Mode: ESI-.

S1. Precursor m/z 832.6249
strong (>30%): 303.233 [C20H31O2-]
medium (5-30%): 546.395 [C29H57NO6P-] 436.164 281.249 [C18H33O2-] 259.243 [C19H31-] 91.975
weak (<5%): 530.579 469.014 329.761 241.940 171.888 118.872
Call: Likely formula C49H88NO7P ([M-H]-, ion C49H87NO7P-). Class: Glycerophospholipids. Elutes at 16.3 min. Collision energy 27.5.

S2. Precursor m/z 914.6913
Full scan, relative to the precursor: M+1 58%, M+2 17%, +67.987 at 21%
strong (>30%): 279.233 [C18H31O2-]
medium (5-30%): 854.665 [C49H93NO8P-] 813.466 665.449 367.359 [C24H47O2-] 91.976
weak (<5%): 231.997 224.069 [C7H15NO5P-] 131.824 78.061
Call: Likely formula C50H96NO8P ([M+HCOO]-, ion C51H97NO10P-). Class: Glycerophospholipids. Elutes at 17.3 min. Collision energy 27.5.

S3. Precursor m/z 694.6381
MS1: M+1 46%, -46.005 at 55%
strong (>30%): 648.632 [C42H82NO3-] 392.390 [C26H50NO-]
medium (5-30%): 618.622 [C41H80NO2-] 600.619 408.383 [C26H50NO2-] 366.377 [C24H48NO-] 349.346 [C24H45O-] 319.284 263.238 [C18H31O-] 262.983 237.222 [C16H29O-] 192.092 160.922 111.872 91.978 91.973 77.088
Call: Composition C43H84NO5-; not identified further. Elutes at 18.1 min. Collision energy 27.5.

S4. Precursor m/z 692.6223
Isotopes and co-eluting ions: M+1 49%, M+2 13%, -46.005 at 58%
strong (>30%): 646.615 [C42H80NO3-] 390.374 [C26H48NO-]
medium (5-30%): 616.603 [C41H78NO2-] 614.589 [C41H76NO2-] 406.368 [C26H48NO2-] 365.342 [C24H45O2-] 364.359 [C24H46NO-] 347.332 [C24H43O-] 263.238 [C18H31O-] 237.223 [C16H29O-] 91.977
weak (<5%): 598.585 [C37H76NO4-] 364.401 305.286 171.808 136.822
Call: Composition C43H82NO5-; not identified further. Class: Sphingolipids. Elutes at 16.6 min. Collision energy 27.5.

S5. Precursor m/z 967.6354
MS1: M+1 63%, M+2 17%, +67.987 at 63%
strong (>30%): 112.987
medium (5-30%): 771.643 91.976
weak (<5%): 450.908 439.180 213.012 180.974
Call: Unknown. Elutes at 15.0 min. Collision energy 27.5.

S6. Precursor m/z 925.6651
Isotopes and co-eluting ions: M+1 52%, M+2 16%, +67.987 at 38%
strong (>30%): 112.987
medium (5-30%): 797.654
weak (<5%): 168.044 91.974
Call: Composition C49H95N2NaO10P-; not identified further. This ion alone may not settle the call. Elutes at 14.8 min. Collision energy 27.5.

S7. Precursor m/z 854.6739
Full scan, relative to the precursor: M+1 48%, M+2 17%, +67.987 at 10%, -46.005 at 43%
strong (>30%): 646.615 [C42H80NO3-] 119.036 [C4H7O4-] 113.026 [C5H5O3-] 101.025 [C4H5O3-] 89.025 [C3H5O3-] 71.014 [C3H3O2-]
medium (5-30%): 808.670 [C48H90NO8-] 646.724 616.614 598.591 [C41H76NO-] 406.367 [C26H48NO2-] 390.373 [C26H48NO-] 365.345 [C24H45O2-] 364.358 [C24H46NO-] 303.233 [C20H31O2-] 179.058 161.047 [C6H9O5-] 149.047 [C5H9O5-] 143.036 [C6H7O4-] 91.978 85.030 [C4H5O2-]
weak (<5%): 73.030 [C3H5O2-]
Call: Composition C49H92NO10-; not identified further. Elutes at 15.2 min. Collision energy 27.5.

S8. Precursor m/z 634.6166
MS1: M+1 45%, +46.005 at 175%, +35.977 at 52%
strong (>30%): 634.616 [precursor] 378.374 [C25H48NO-] 237.223 [C16H29O-]
medium (5-30%): 604.605 [C40H78NO2-] 602.590 [C40H76NO2-] 586.594 [C40H76NO-] 394.370 [C25H48NO2-] 392.391 [C26H50NO-] 353.342 [C23H45O2-] 352.359 [C23H46NO-] 335.332 [C23H43O-] 263.238 [C18H31O-] 91.973
weak (<5%): 604.762 551.019 507.817 268.266 266.249 [C17H32NO-]
Call: Likely formula C41H81NO3 ([M-H]-, ion C41H80NO3-). Class: Sphingolipids. Elutes at 17.4 min. Collision energy 27.5.

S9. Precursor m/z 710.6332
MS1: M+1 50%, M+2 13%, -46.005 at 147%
strong (>30%): 664.628 [C42H82NO4-] 420.384 [C27H50NO2-] 408.388 [C26H50NO2-] 365.341 [C24H45O2-] 267.234 [C17H31O2-] 91.976
medium (5-30%): 628.605 [C42H78NO2-] 364.360 [C24H46NO-] 310.057 233.990 219.988 175.997 159.061 127.865 115.898 91.971
Call: Composition C43H84NO6-; not identified further. Class: Sphingolipids. This ion alone may not settle the call. Elutes at 15.7 min. Collision energy 27.5.

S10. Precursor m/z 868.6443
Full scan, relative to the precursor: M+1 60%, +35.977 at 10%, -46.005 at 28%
strong (>30%): 303.233 [C20H31O2-]
medium (5-30%): 522.394 [C27H57NO6P-] 508.244 259.242 [C19H31-] 233.130 [C11H22O3P-] 135.977 96.938 91.978
Call: Composition C49H91NO9P-; not identified further. Class: Glycerophospholipids. Elutes at 15.1 min. Collision energy 27.5.

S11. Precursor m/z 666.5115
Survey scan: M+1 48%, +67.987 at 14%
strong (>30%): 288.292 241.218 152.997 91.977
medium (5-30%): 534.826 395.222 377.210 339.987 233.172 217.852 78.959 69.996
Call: Unknown. Elutes at 15.0 min. Collision energy 27.5.

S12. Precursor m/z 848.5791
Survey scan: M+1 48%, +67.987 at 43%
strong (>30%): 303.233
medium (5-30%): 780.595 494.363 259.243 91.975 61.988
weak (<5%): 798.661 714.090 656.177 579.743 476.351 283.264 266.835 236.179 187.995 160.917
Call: Composition C46H84NNaO9P-; not identified further. Class: Glycerophospholipids. This ion alone may not settle the call. Elutes at 15.2 min. Collision energy 27.5.

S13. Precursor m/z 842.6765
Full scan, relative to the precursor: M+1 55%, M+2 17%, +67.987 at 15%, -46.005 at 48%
strong (>30%): 634.615 [C41H80NO3-] 119.036 [C4H7O4-] 101.026 [C4H5O3-] 89.025 [C3H5O3-] 71.014 [C3H3O2-] 59.014 [C2H3O2-]
medium (5-30%): 796.669 [C47H90NO8-] 378.373 [C25H48NO-] 353.342 [C23H45O2-] 279.233 [C18H31O2-] 263.239 [C18H31O-] 179.057 [C6H11O6-] 161.047 [C6H9O5-] 143.036 [C6H7O4-] 113.026 [C5H5O3-] 91.974 85.030 [C4H5O2-]
weak (<5%): 604.610 [C40H78NO2-] 602.595 [C40H76NO2-] 394.370 [C25H48NO2-] 237.223 131.036
Call: Composition C48H92NO10-; not identified further. Elutes at 16.3 min. Collision energy 27.5.

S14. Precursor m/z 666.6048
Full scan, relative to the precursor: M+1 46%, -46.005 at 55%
strong (>30%): 620.599 [C40H78NO3-] 364.359 [C24H46NO-]
medium (5-30%): 590.587 [C39H76NO2-] 588.574 [C39H74NO2-] 572.582 [C39H74NO-] 380.355 [C24H46NO2-] 339.328 [C22H43O2-] 338.344 [C22H44NO-] 321.318 [C22H41O-] 288.292 [C17H38NO2-] 263.238 [C18H31O-] 241.218 [C15H29O2-] 237.222 [C16H29O-] 152.997 91.973 68.958
weak (<5%): 381.707 168.077 102.906 79.036 61.024
Call: Composition C41H80NO5-; not identified further. Class: Sphingolipids. Elutes at 16.7 min. Collision energy 27.5.

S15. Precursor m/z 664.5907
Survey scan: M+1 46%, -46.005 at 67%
strong (>30%): 618.583 [C40H76NO3-] 602.235 422.427 364.360 [C24H46NO-] 91.976
medium (5-30%): 133.121
Call: Composition C41H78NO5-; not identified further. Elutes at 15.5 min. Collision energy 27.5.

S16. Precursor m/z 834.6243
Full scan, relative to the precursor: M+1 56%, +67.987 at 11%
strong (>30%): 283.264 [C18H35O2-]
medium (5-30%): 774.609
weak (<5%): 508.344 168.045 91.975
Call: phosphatidylcholine; PC 18:0_18:0; C44H88NO8P; [M+HCOO]-. Elutes at 15.0 min. Collision energy 27.5.

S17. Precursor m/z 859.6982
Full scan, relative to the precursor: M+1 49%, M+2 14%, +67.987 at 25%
strong (>30%): 799.672 [C46H92N2O6P-] 168.044 [C4H11NO4P-]
medium (5-30%): 357.134 91.974 78.959 [O3P-] 61.988
weak (<5%): 117.147 73.932 64.094
Call: Composition C48H96N2O8P-; not identified further. Elutes at 16.5 min. Collision energy 27.5.

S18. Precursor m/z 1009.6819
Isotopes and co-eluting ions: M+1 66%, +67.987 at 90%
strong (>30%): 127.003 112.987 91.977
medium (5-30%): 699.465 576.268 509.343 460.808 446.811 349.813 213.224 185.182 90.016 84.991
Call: Unassigned. Elutes at 16.8 min. Collision energy 27.5.

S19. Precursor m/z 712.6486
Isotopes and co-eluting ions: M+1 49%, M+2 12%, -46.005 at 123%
strong (>30%): 666.642 [C42H84NO4-] 422.402 [C27H52NO2-] 410.401 [C26H52NO2-] 367.359 [C24H47O2-] 267.233 [C17H31O2-]
medium (5-30%): 648.629 [C42H82NO3-] 630.626 [C42H80NO2-] 408.386 [C26H50NO2-] 392.393 [C26H50NO-] 366.374 [C24H48NO-] 255.234 [C16H31O2-] 91.976 74.075
weak (<5%): 316.287 [C18H38NO3-] 245.782 240.212 177.787 91.055 [C7H7-]
Call: Composition C43H86NO6-; not identified further. Class: Sphingolipids. Elutes at 17.4 min. Collision energy 27.5.

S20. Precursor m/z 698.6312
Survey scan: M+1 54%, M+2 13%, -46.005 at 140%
strong (>30%): 652.626 [C41H82NO4-] 408.385 [C26H50NO2-] 396.385 [C25H50NO2-] 267.233 [C17H31O2-]
medium (5-30%): 634.614 [C41H80NO3-] 616.605 [C41H78NO2-] 394.373 [C25H48NO2-] 378.377 [C25H48NO-] 353.342 [C23H45O2-] 352.361 [C23H46NO-] 341.234 [C19H33O5-] 142.873 134.926 91.978 91.971 52.975
Call: Composition C42H84NO6-; not identified further. Class: Sphingolipids. Elutes at 16.7 min. Collision energy 27.5.

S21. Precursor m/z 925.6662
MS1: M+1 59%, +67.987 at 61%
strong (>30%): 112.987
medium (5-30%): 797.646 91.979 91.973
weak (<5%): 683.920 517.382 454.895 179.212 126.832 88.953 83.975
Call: Composition C49H95N2NaO10P-; not identified further. This ion alone may not settle the call. Elutes at 15.7 min. Collision energy 27.5.

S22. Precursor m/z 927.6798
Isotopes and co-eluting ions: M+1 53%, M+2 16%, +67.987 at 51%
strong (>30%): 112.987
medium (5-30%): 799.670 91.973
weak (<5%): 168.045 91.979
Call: Composition C49H97N2NaO10P-; not identified further. This ion alone may not settle the call. Elutes at 16.9 min. Collision energy 27.5.

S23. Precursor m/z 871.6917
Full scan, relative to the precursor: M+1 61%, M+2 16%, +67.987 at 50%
strong (>30%): 797.656 [C46H90N2O6P-] 168.044 [C4H11NO4P-]
medium (5-30%): 279.234 [C18H31O2-] 91.978 91.972 78.960 [O3P-]
weak (<5%): 692.634 501.824 280.236 258.984 176.807 170.961 122.988 101.071 98.863
Call: Likely formula C47H93N2O6P ([M+CH3COO]-, ion C49H96N2O8P-). Class: Sphingolipids. Elutes at 14.9 min. Collision energy 27.5.

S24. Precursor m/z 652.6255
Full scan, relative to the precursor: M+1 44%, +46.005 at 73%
strong (>30%): 652.623 [precursor] 408.385 [C26H50NO2-] 396.385 [C25H50NO2-] 353.341 [C23H45O2-] 352.357 [C23H46NO-] 267.233 [C17H31O2-]
medium (5-30%): 616.606 [C41H78NO2-] 601.581 571.182 394.369 [C25H48NO2-] 378.375 [C25H48NO-] 317.747 255.233 [C16H31O2-] 199.963 130.131 102.099 91.977 91.971 52.031
Call: Composition C41H82NO4-; not identified further. Class: Sphingolipids. Elutes at 16.8 min. Collision energy 27.5.

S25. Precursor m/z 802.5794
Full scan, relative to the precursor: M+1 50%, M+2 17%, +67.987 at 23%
strong (>30%): 492.346 327.233 283.243 [C21H31-]
medium (5-30%): 474.338 [C25H49NO5P-] 279.233 [C18H31O2-] 255.233 [C16H31O2-] 229.197 [C17H25-] 196.039 [C5H11NO5P-] 140.013 91.974 59.014 [C2H3O2-]
weak (<5%): 630.020 614.215 249.185 [C16H25O2-] 177.166 108.886 107.088 [C8H11-] 78.959
Call: Composition C47H81NO7P-; not identified further. Elutes at 14.3 min. Collision energy 27.5.

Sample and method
Sample origin: Mus musculus
MS platform: Thermo Q Exactive Orbitrap
This injection: material: blood plasma; medium: high-fat diet; treatment: dimethyl fumarate; chromatography: Reversed phase; Thermo Acclaim C30 (150 x 2.1mm,3um); diet: HFD; sample source: Plasma
Study: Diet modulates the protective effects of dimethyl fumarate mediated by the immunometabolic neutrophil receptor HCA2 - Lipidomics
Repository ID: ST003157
